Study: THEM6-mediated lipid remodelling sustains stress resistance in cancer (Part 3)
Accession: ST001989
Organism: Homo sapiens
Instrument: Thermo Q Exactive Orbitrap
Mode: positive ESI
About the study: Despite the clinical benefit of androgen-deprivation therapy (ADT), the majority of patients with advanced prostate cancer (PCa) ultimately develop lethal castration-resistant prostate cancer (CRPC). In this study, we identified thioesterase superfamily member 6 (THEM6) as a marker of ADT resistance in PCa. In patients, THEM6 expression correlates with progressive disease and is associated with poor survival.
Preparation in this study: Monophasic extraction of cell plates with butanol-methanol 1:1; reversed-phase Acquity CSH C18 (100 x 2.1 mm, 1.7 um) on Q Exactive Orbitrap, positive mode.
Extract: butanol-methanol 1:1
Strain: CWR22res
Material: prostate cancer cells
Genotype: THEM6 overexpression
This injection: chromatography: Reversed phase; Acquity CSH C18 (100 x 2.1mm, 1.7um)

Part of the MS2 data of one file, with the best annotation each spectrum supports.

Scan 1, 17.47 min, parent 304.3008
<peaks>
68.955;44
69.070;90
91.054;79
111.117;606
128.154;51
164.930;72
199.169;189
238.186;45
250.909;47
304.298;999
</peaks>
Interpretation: The ion is C21H38N+. (p = 0.97).
Peak assignments: m/z 304.298 precursor; m/z 111.117 C8H15+; m/z 91.054 C7H7+; m/z 69.070 C5H9+

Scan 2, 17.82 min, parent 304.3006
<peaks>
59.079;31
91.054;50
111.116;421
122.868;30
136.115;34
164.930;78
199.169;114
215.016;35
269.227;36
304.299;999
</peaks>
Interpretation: The ion is C21H38N+. (p = 0.97).
Peak assignments: m/z 304.299 precursor; m/z 111.116 C8H15+; m/z 91.054 C7H7+

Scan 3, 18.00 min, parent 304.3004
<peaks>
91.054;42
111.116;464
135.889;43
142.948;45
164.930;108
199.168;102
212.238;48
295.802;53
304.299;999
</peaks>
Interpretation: The ion is C21H38N+. (p = 0.97).
Peak assignments: m/z 304.299 precursor; m/z 111.116 C8H15+; m/z 91.054 C7H7+

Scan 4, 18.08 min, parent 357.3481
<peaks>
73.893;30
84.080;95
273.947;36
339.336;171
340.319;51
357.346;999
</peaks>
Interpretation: Best ion formula, uncertain: C21H45N2O2+. (p = 0.79).
Peak assignments: m/z 357.346 precursor; m/z 340.319 C21H42NO2+ (NH3 lost); m/z 339.336 C21H43N2O+ (H2O lost); m/z 84.080 C5H10N+
